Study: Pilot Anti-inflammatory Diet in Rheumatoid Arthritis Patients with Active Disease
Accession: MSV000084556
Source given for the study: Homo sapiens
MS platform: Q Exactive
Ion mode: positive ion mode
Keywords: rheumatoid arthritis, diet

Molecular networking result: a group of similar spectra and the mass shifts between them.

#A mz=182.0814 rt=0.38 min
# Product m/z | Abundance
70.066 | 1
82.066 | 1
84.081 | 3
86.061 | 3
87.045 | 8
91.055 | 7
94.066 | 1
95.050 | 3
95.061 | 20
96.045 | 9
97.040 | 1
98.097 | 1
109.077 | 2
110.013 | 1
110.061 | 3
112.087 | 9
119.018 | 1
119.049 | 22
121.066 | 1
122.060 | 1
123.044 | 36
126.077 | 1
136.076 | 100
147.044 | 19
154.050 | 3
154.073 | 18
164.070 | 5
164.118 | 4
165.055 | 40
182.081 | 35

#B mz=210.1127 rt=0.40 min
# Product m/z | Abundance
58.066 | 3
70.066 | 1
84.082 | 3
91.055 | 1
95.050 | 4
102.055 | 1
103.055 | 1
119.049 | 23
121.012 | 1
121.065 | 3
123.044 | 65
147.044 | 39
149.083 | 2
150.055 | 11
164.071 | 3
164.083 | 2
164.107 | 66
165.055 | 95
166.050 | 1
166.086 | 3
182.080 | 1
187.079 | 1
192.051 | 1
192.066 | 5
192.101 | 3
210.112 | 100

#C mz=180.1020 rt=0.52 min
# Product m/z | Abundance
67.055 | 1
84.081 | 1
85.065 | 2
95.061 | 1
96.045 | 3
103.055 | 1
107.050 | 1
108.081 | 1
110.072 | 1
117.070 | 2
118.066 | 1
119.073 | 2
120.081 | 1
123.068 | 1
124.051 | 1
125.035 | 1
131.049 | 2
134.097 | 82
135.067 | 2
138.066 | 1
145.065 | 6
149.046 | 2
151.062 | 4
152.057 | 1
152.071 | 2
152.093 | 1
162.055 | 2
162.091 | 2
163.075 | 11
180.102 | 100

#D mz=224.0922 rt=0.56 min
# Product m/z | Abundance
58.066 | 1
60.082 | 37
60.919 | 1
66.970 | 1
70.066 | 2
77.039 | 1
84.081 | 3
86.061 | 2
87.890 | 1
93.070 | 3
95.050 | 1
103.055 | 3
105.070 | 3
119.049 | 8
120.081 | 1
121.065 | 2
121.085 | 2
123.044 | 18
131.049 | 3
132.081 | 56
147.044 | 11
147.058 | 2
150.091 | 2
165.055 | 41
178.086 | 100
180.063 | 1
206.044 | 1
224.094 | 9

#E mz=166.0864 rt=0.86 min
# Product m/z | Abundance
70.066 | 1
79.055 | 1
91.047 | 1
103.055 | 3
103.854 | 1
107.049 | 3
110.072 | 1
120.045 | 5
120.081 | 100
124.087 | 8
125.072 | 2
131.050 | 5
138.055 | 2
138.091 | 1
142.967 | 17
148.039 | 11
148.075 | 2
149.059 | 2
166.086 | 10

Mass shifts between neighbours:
A to B: +28.031, +C2H4
C to A: +1.979, +O -CH2
B to D: +13.979, +O -H2
E to C: +14.016, +CH2

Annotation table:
A: C9H11NO3, [M+H]+: Tyrosine or an isomer (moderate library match). NC(Cc1ccc(O)cc1)C(=O)O. Compound class: Organic acids and derivatives / Carboxylic acids and derivatives.
B: The ion is C11H16NO3+. Likely class: Carboxylic acids and derivatives. Confidence 1.00.
C: C10H14NO2+; most likely C10H13NO2 as [M+H]+. No structure assigned. Likely class: Carboxylic acids and derivatives.
D: Level 3: related to the [M+H]+ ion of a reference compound, O=C(O)CNC(Cc1ccc(O)cc1)C(=O)O, with -O (-15.9949 Da). Formula C11H13NO4, [M+H]+. Likely change: one oxygen fewer (a deoxy form). Treat the relationship as a lead only.
E: The ion is C9H12NO2+. Likely class: Carboxylic acids and derivatives. Confidence 1.00.
